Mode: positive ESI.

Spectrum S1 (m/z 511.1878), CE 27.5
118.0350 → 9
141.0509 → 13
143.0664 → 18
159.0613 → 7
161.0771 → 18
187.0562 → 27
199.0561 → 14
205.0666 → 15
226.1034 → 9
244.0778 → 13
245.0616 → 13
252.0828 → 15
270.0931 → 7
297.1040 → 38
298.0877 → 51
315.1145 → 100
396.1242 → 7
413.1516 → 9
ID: No confident match or formula.

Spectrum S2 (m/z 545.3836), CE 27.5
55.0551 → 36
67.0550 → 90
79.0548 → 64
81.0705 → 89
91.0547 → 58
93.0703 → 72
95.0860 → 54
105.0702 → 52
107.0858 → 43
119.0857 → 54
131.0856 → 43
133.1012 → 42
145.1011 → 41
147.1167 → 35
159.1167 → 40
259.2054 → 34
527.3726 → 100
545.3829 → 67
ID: Ion formula C33H53O6+; adduct and structure open.
Peaks: 55.0551 C4H7+; 67.0550 C5H7+; 79.0548 C6H7+; 81.0705 C6H9+; 91.0547 C7H7+; 93.0703 C7H9+; 95.0860 C7H11+; 105.0702 C8H9+; 107.0858 C8H11+; 119.0857 C9H11+; 131.0856 C10H11+; 133.1012 C10H13+; 145.1011 C11H13+; 147.1167 C11H15+; 159.1167 C12H15+; 259.2054 C18H27O+; 527.3726 C33H51O5+; 545.3829 C33H53O6+ precursor

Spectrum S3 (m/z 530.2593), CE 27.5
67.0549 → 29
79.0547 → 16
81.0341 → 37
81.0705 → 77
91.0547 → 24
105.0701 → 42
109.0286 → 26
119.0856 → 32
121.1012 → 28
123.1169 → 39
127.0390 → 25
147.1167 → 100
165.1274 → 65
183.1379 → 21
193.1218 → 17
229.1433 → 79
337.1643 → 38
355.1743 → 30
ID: Ion C25H40NO11+, likely [M+NH4]+ of C25H36O11; structure open.
Peaks: 67.0549 C5H7+; 79.0547 C6H7+; 81.0341 C5H5O+; 81.0705 C6H9+; 91.0547 C7H7+; 105.0701 C8H9+; 109.0286 C6H5O2+; 119.0856 C9H11+; 121.1012 C9H13+; 123.1169 C9H15+; 127.0390 C6H7O3+; 147.1167 C11H15+; 165.1274 C11H17O+; 183.1379 C11H19O2+; 193.1218 C12H17O2+; 229.1433 C12H21O4+; 337.1643 C18H25O6+; 355.1743 C18H27O7+

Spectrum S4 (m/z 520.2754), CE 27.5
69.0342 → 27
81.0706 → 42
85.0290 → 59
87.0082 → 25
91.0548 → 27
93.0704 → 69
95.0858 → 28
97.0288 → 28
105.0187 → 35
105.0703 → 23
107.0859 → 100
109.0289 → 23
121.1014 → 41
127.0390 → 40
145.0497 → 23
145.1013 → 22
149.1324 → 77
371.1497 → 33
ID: Ion C24H42NO11+, likely [M+NH4]+ of C24H38O11; structure open.
Peaks: 69.0342 C4H5O+; 81.0706 C6H9+; 85.0290 C4H5O2+; 87.0082 C3H3O3+; 91.0548 C7H7+; 93.0704 C7H9+; 95.0858 C7H11+; 97.0288 C5H5O2+; 105.0187 C3H5O4+; 105.0703 C8H9+; 107.0859 C8H11+; 109.0289 C6H5O2+; 121.1014 C9H13+; 127.0390 C6H7O3+; 145.0497 C6H9O4+; 145.1013 C11H13+; 149.1324 C11H17+

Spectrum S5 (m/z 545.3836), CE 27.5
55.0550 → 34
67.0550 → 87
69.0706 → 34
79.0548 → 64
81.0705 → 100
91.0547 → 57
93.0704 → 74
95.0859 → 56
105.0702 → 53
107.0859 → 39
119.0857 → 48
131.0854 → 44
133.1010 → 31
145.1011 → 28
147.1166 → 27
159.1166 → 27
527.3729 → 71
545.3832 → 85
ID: Ion formula C33H53O6+; adduct and structure open.
Peaks: 55.0550 C4H7+; 67.0550 C5H7+; 69.0706 C5H9+; 79.0548 C6H7+; 81.0705 C6H9+; 91.0547 C7H7+; 93.0704 C7H9+; 95.0859 C7H11+; 105.0702 C8H9+; 107.0859 C8H11+; 119.0857 C9H11+; 131.0854 C10H11+; 133.1010 C10H13+; 145.1011 C11H13+; 147.1166 C11H15+; 159.1166 C12H15+; 527.3729 C33H51O5+; 545.3832 C33H53O6+ precursor

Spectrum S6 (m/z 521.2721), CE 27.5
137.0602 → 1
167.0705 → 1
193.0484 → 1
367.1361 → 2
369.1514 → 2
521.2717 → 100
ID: Ion formula C26H42NaO9+; adduct and structure open.
Peaks: 137.0602 C8H9O2+; 167.0705 C9H11O3+; 193.0484 C8H10NaO4+; 367.1361 C16H24NaO8+; 369.1514 C16H26NaO8+; 521.2717 C26H42NaO9+ precursor

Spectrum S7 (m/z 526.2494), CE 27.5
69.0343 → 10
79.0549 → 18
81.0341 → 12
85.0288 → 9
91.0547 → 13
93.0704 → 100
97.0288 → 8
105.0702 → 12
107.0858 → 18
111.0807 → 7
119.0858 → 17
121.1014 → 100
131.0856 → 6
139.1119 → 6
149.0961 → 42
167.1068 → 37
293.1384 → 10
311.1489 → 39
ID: Ion C22H40NO13+, likely [M+NH4]+ of C22H36O13; structure open.
Peaks: 69.0343 C4H5O+; 79.0549 C6H7+; 81.0341 C5H5O+; 85.0288 C4H5O2+; 91.0547 C7H7+; 93.0704 C7H9+; 97.0288 C5H5O2+; 105.0702 C8H9+; 107.0858 C8H11+; 111.0807 C7H11O+; 119.0858 C9H11+; 121.1014 C9H13+; 131.0856 C10H11+; 139.1119 C9H15O+; 149.0961 C10H13O+; 167.1068 C10H15O2+

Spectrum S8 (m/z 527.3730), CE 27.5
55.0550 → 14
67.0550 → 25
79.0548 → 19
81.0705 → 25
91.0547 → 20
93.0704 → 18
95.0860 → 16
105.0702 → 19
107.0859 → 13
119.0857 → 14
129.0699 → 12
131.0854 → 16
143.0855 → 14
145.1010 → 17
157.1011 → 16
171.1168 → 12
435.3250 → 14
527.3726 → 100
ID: Ion formula C33H51O5+; adduct and structure open.
Peaks: 55.0550 C4H7+; 67.0550 C5H7+; 79.0548 C6H7+; 81.0705 C6H9+; 91.0547 C7H7+; 93.0704 C7H9+; 95.0860 C7H11+; 105.0702 C8H9+; 107.0859 C8H11+; 119.0857 C9H11+; 129.0699 C10H9+; 131.0854 C10H11+; 143.0855 C11H11+; 145.1010 C11H13+; 157.1011 C12H13+; 171.1168 C13H15+; 435.3250 C30H43O2+; 527.3726 C33H51O5+ precursor

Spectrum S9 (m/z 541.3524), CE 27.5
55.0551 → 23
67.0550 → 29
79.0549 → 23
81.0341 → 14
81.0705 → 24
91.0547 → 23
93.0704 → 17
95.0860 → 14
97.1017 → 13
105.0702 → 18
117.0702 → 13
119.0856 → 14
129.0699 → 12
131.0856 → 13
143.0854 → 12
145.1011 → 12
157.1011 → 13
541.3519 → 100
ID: Ion formula C33H49O6+; adduct and structure open.
Peaks: 55.0551 C4H7+; 67.0550 C5H7+; 79.0549 C6H7+; 81.0341 C5H5O+; 81.0705 C6H9+; 91.0547 C7H7+; 93.0704 C7H9+; 95.0860 C7H11+; 97.1017 C7H13+; 105.0702 C8H9+; 117.0702 C9H9+; 119.0856 C9H11+; 129.0699 C10H9+; 131.0856 C10H11+; 143.0854 C11H11+; 145.1011 C11H13+; 157.1011 C12H13+; 541.3519 C33H49O6+ precursor

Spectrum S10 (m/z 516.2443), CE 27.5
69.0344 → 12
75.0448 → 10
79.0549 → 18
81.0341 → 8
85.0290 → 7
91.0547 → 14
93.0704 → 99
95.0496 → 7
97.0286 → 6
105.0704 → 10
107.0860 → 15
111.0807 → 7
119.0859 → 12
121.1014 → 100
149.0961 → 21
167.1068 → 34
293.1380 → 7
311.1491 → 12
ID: Ion C24H38NO11+, likely [M+NH4]+ of C24H34O11; structure open. Likely class: Saccharolipids.
Peaks: 69.0344 C4H5O+; 75.0448 C3H7O2+; 79.0549 C6H7+; 81.0341 C5H5O+; 85.0290 C4H5O2+; 91.0547 C7H7+; 93.0704 C7H9+; 95.0496 C6H7O+; 97.0286 C5H5O2+; 105.0704 C8H9+; 107.0860 C8H11+; 111.0807 C7H11O+; 119.0859 C9H11+; 121.1014 C9H13+; 149.0961 C10H13O+; 167.1068 C10H15O2+; 293.1380 C16H21O5+; 311.1491 C16H23O6+

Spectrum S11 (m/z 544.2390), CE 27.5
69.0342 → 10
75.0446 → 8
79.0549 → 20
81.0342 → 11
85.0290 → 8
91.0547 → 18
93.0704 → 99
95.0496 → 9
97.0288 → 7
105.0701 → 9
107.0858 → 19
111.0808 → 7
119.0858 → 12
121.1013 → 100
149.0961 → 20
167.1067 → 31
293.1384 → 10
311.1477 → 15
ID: Ion C25H38NO12+, likely [M+NH4]+ of C25H34O12; structure open.
Peaks: 69.0342 C4H5O+; 75.0446 C3H7O2+; 79.0549 C6H7+; 81.0342 C5H5O+; 85.0290 C4H5O2+; 91.0547 C7H7+; 93.0704 C7H9+; 95.0496 C6H7O+; 97.0288 C5H5O2+; 105.0701 C8H9+; 107.0858 C8H11+; 111.0808 C7H11O+; 119.0858 C9H11+; 121.1013 C9H13+; 149.0961 C10H13O+; 167.1067 C10H15O2+; 293.1384 C16H21O5+

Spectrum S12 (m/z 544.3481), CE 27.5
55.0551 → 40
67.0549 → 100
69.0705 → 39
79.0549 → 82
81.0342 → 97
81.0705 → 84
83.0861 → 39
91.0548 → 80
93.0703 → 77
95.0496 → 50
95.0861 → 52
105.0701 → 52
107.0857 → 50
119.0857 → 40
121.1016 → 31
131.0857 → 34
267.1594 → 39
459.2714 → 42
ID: Ion formula C28H50NO9+; adduct and structure open.
Peaks: 55.0551 C4H7+; 67.0549 C5H7+; 69.0705 C5H9+; 79.0549 C6H7+; 81.0342 C5H5O+; 81.0705 C6H9+; 83.0861 C6H11+; 91.0548 C7H7+; 93.0703 C7H9+; 95.0496 C6H7O+; 95.0861 C7H11+; 105.0701 C8H9+; 107.0857 C8H11+; 119.0857 C9H11+; 121.1016 C9H13+; 131.0857 C10H11+; 267.1594 C15H23O4+

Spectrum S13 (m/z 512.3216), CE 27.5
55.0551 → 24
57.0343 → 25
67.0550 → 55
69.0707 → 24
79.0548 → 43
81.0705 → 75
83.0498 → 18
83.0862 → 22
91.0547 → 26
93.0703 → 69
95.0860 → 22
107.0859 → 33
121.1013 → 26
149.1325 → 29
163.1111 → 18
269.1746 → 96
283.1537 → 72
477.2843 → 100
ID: Ion C27H46NO8+, likely [M+NH4]+ of C27H42O8; structure open.
Peaks: 55.0551 C4H7+; 57.0343 C3H5O+; 67.0550 C5H7+; 69.0707 C5H9+; 79.0548 C6H7+; 81.0705 C6H9+; 83.0498 C5H7O+; 83.0862 C6H11+; 91.0547 C7H7+; 93.0703 C7H9+; 95.0860 C7H11+; 107.0859 C8H11+; 121.1013 C9H13+; 149.1325 C11H17+; 163.1111 C11H15O+; 269.1746 C15H25O4+; 283.1537 C15H23O5+; 477.2843 C27H41O7+

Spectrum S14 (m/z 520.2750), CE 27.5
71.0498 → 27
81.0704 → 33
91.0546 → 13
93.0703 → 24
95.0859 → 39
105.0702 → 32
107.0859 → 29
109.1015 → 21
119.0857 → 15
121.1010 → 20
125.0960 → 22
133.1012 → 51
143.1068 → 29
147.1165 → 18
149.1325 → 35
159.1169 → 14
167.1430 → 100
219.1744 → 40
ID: Ion C24H42NO11+, likely [M+NH4]+ of C24H38O11; structure open.
Peaks: 71.0498 C4H7O+; 81.0704 C6H9+; 91.0546 C7H7+; 93.0703 C7H9+; 95.0859 C7H11+; 105.0702 C8H9+; 107.0859 C8H11+; 109.1015 C8H13+; 119.0857 C9H11+; 121.1010 C9H13+; 125.0960 C8H13O+; 133.1012 C10H13+; 143.1068 C8H15O2+; 147.1165 C11H15+; 149.1325 C11H17+; 159.1169 C12H15+; 167.1430 C11H19O+; 219.1744 C15H23O+

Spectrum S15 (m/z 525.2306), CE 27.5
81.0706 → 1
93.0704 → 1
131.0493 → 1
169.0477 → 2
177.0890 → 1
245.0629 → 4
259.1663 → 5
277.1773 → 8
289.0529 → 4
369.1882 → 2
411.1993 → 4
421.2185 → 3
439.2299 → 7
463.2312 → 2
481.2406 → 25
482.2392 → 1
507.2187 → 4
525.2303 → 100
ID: Ion C24H38NaO11+, likely [M+Na]+ of C24H38O11; structure open.
Peaks: 93.0704 C7H9+; 131.0493 C9H7O+; 169.0477 C6H10NaO4+; 177.0890 C9H14NaO2+; 245.0629 C8H14NaO7+; 259.1663 C15H24NaO2+; 277.1773 C15H26NaO3+; 289.0529 C9H14NaO9+; 369.1882 C17H30NaO7+; 411.1993 C19H32NaO8+; 421.2185 C21H34NaO7+; 439.2299 C21H36NaO8+; 463.2312 C23H36NaO8+; 481.2406 C23H38NaO9+; 507.2187 C24H36NaO10+; 525.2303 C24H38NaO11+ precursor

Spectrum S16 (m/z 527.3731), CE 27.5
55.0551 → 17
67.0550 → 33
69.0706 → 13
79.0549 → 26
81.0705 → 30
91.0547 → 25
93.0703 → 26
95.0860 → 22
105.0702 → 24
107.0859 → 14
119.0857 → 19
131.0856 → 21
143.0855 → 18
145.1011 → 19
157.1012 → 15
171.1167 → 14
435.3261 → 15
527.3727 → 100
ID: Ion formula C33H51O5+; adduct and structure open.
Peaks: 55.0551 C4H7+; 67.0550 C5H7+; 69.0706 C5H9+; 79.0549 C6H7+; 81.0705 C6H9+; 91.0547 C7H7+; 93.0703 C7H9+; 95.0860 C7H11+; 105.0702 C8H9+; 107.0859 C8H11+; 119.0857 C9H11+; 131.0856 C10H11+; 143.0855 C11H11+; 145.1011 C11H13+; 157.1012 C12H13+; 171.1167 C13H15+; 435.3261 C30H43O2+; 527.3727 C33H51O5+ precursor

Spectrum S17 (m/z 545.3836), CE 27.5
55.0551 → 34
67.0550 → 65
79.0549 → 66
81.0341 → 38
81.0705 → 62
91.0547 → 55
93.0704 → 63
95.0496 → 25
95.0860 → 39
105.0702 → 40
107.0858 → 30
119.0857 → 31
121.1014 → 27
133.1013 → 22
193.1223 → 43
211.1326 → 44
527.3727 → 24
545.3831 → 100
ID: Ion formula C33H53O6+; adduct and structure open.
Peaks: 55.0551 C4H7+; 67.0550 C5H7+; 79.0549 C6H7+; 81.0341 C5H5O+; 81.0705 C6H9+; 91.0547 C7H7+; 93.0704 C7H9+; 95.0496 C6H7O+; 95.0860 C7H11+; 105.0702 C8H9+; 107.0858 C8H11+; 119.0857 C9H11+; 121.1014 C9H13+; 133.1013 C10H13+; 193.1223 C12H17O2+; 211.1326 C12H19O3+; 527.3727 C33H51O5+; 545.3831 C33H53O6+ precursor

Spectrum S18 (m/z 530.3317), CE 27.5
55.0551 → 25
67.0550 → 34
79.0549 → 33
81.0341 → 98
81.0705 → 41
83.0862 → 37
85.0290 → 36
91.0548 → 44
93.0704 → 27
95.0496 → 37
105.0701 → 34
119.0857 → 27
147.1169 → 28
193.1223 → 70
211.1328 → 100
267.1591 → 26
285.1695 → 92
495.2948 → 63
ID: Ion C27H48NO9+, likely [M+NH4]+ of C27H44O9; structure open.
Peaks: 55.0551 C4H7+; 67.0550 C5H7+; 79.0549 C6H7+; 81.0341 C5H5O+; 81.0705 C6H9+; 83.0862 C6H11+; 85.0290 C4H5O2+; 91.0548 C7H7+; 93.0704 C7H9+; 95.0496 C6H7O+; 105.0701 C8H9+; 119.0857 C9H11+; 147.1169 C11H15+; 193.1223 C12H17O2+; 211.1328 C12H19O3+; 267.1591 C15H23O4+; 285.1695 C15H25O5+; 495.2948 C27H43O8+

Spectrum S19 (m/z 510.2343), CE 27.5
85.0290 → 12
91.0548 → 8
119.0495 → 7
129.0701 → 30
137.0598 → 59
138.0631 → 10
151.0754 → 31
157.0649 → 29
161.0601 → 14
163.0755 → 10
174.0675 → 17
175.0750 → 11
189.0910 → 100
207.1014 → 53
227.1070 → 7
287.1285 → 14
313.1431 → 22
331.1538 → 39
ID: Ion C25H36NO10+, likely [M+NH4]+ of C25H32O10; structure open.
Peaks: 85.0290 C4H5O2+; 91.0548 C7H7+; 119.0495 C8H7O+; 129.0701 C10H9+; 137.0598 C8H9O2+; 151.0754 C9H11O2+; 157.0649 C11H9O+; 161.0601 C10H9O2+; 163.0755 C10H11O2+; 174.0675 C11H10O2+•; 175.0750 C11H11O2+; 189.0910 C12H13O2+; 207.1014 C12H15O3+; 227.1070 C15H15O2+; 287.1285 C17H19O4+; 313.1431 C19H21O4+; 331.1538 C19H23O5+

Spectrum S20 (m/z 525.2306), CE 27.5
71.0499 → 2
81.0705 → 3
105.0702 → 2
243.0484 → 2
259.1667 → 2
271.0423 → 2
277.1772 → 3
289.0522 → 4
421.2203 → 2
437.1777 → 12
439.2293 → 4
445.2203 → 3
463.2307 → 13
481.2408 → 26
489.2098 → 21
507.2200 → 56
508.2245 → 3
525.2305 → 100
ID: Ion C24H38NaO11+, likely [M+Na]+ of C24H38O11; structure open.
Peaks: 81.0705 C6H9+; 277.1772 C15H26NaO3+; 421.2203 C21H34NaO7+; 437.1777 C20H30NaO9+; 439.2293 C21H36NaO8+; 445.2203 C23H34NaO7+; 463.2307 C23H36NaO8+; 481.2408 C23H38NaO9+; 507.2200 C24H36NaO10+; 525.2305 C24H38NaO11+ precursor

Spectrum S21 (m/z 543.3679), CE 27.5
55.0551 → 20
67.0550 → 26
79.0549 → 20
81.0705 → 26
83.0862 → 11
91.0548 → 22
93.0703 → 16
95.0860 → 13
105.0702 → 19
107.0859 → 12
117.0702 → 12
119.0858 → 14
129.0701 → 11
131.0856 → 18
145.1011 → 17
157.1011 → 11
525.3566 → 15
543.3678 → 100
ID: Ion formula C33H51O6+; adduct and structure open.
Peaks: 55.0551 C4H7+; 67.0550 C5H7+; 79.0549 C6H7+; 81.0705 C6H9+; 83.0862 C6H11+; 91.0548 C7H7+; 93.0703 C7H9+; 95.0860 C7H11+; 105.0702 C8H9+; 107.0859 C8H11+; 117.0702 C9H9+; 119.0858 C9H11+; 129.0701 C10H9+; 131.0856 C10H11+; 145.1011 C11H13+; 157.1011 C12H13+; 525.3566 C33H49O5+; 543.3678 C33H51O6+ precursor

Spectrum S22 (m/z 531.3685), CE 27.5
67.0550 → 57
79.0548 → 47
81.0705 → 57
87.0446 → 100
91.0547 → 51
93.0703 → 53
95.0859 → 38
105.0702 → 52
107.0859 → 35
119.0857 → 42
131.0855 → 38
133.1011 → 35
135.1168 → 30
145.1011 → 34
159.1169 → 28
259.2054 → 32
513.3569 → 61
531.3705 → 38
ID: Best ion formula, uncertain: C32H51O6+.
Peaks: 67.0550 C5H7+; 79.0548 C6H7+; 81.0705 C6H9+; 87.0446 C4H7O2+; 91.0547 C7H7+; 93.0703 C7H9+; 95.0859 C7H11+; 105.0702 C8H9+; 107.0859 C8H11+; 119.0857 C9H11+; 131.0855 C10H11+; 133.1011 C10H13+; 135.1168 C10H15+; 145.1011 C11H13+; 159.1169 C12H15+; 259.2054 C18H27O+; 513.3569 C32H49O5+; 531.3705 C32H51O6+ precursor

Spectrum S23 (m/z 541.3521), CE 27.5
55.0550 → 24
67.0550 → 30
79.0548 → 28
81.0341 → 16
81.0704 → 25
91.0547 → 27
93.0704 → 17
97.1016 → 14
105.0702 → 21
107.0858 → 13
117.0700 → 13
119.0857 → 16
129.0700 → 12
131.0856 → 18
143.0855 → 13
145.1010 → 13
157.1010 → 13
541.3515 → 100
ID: Ion formula C33H49O6+; adduct and structure open.
Peaks: 55.0550 C4H7+; 67.0550 C5H7+; 79.0548 C6H7+; 81.0341 C5H5O+; 81.0704 C6H9+; 91.0547 C7H7+; 93.0704 C7H9+; 97.1016 C7H13+; 105.0702 C8H9+; 107.0858 C8H11+; 117.0700 C9H9+; 119.0857 C9H11+; 129.0700 C10H9+; 131.0856 C10H11+; 143.0855 C11H11+; 145.1010 C11H13+; 157.1010 C12H13+; 541.3515 C33H49O6+ precursor

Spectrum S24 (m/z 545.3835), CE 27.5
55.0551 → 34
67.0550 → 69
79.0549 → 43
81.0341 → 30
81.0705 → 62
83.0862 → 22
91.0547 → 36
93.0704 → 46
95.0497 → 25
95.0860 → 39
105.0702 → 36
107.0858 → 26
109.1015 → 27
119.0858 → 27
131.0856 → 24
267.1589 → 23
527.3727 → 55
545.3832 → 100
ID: Ion formula C33H53O6+; adduct and structure open.
Peaks: 55.0551 C4H7+; 67.0550 C5H7+; 79.0549 C6H7+; 81.0341 C5H5O+; 81.0705 C6H9+; 83.0862 C6H11+; 91.0547 C7H7+; 93.0704 C7H9+; 95.0497 C6H7O+; 95.0860 C7H11+; 105.0702 C8H9+; 107.0858 C8H11+; 109.1015 C8H13+; 119.0858 C9H11+; 131.0856 C10H11+; 267.1589 C15H23O4+; 527.3727 C33H51O5+; 545.3832 C33H53O6+ precursor

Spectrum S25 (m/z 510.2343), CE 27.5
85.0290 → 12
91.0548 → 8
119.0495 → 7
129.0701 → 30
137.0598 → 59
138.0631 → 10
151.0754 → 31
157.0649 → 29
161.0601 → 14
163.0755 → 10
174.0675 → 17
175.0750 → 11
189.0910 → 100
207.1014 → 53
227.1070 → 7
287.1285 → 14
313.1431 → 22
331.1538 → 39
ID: Ion C25H36NO10+, likely [M+NH4]+ of C25H32O10; structure open.
Peaks: 85.0290 C4H5O2+; 91.0548 C7H7+; 119.0495 C8H7O+; 129.0701 C10H9+; 137.0598 C8H9O2+; 151.0754 C9H11O2+; 157.0649 C11H9O+; 161.0601 C10H9O2+; 163.0755 C10H11O2+; 174.0675 C11H10O2+•; 175.0750 C11H11O2+; 189.0910 C12H13O2+; 207.1014 C12H15O3+; 227.1070 C15H15O2+; 287.1285 C17H19O4+; 313.1431 C19H21O4+; 331.1538 C19H23O5+

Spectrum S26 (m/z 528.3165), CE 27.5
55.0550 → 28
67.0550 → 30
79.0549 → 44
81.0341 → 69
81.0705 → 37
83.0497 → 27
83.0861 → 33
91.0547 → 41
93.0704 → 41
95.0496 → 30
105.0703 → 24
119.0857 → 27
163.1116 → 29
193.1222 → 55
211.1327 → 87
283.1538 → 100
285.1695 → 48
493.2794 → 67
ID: Ion C27H46NO9+, likely [M+NH4]+ of C27H42O9; structure open.
Peaks: 55.0550 C4H7+; 67.0550 C5H7+; 79.0549 C6H7+; 81.0341 C5H5O+; 81.0705 C6H9+; 83.0497 C5H7O+; 83.0861 C6H11+; 91.0547 C7H7+; 93.0704 C7H9+; 95.0496 C6H7O+; 105.0703 C8H9+; 119.0857 C9H11+; 163.1116 C11H15O+; 193.1222 C12H17O2+; 211.1327 C12H19O3+; 283.1538 C15H23O5+; 285.1695 C15H25O5+; 493.2794 C27H41O8+

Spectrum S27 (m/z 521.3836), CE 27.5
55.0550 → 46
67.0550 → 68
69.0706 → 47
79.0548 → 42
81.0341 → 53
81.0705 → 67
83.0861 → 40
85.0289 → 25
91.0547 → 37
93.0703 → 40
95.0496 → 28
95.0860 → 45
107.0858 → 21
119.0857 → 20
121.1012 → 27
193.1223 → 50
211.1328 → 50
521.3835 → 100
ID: Ion formula C31H53O6+; adduct and structure open.
Peaks: 55.0550 C4H7+; 67.0550 C5H7+; 69.0706 C5H9+; 79.0548 C6H7+; 81.0341 C5H5O+; 81.0705 C6H9+; 83.0861 C6H11+; 85.0289 C4H5O2+; 91.0547 C7H7+; 93.0703 C7H9+; 95.0496 C6H7O+; 95.0860 C7H11+; 107.0858 C8H11+; 119.0857 C9H11+; 121.1012 C9H13+; 193.1223 C12H17O2+; 211.1328 C12H19O3+; 521.3835 C31H53O6+ precursor

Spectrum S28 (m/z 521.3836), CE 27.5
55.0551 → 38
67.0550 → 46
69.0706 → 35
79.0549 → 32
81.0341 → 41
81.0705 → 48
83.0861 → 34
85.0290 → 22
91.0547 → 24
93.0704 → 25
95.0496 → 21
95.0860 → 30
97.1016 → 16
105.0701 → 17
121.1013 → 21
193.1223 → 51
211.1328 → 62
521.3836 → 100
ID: Ion formula C31H53O6+; adduct and structure open.
Peaks: 55.0551 C4H7+; 67.0550 C5H7+; 69.0706 C5H9+; 79.0549 C6H7+; 81.0341 C5H5O+; 81.0705 C6H9+; 83.0861 C6H11+; 85.0290 C4H5O2+; 91.0547 C7H7+; 93.0704 C7H9+; 95.0496 C6H7O+; 95.0860 C7H11+; 97.1016 C7H13+; 105.0701 C8H9+; 121.1013 C9H13+; 193.1223 C12H17O2+; 211.1328 C12H19O3+; 521.3836 C31H53O6+ precursor

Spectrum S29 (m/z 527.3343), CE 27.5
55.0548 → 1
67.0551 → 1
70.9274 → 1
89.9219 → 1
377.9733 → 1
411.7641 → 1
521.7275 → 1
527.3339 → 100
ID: Unknown.

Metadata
Study organism: Stachyurus yunnanensis
Mass spectrometer: Q Exactive
Study: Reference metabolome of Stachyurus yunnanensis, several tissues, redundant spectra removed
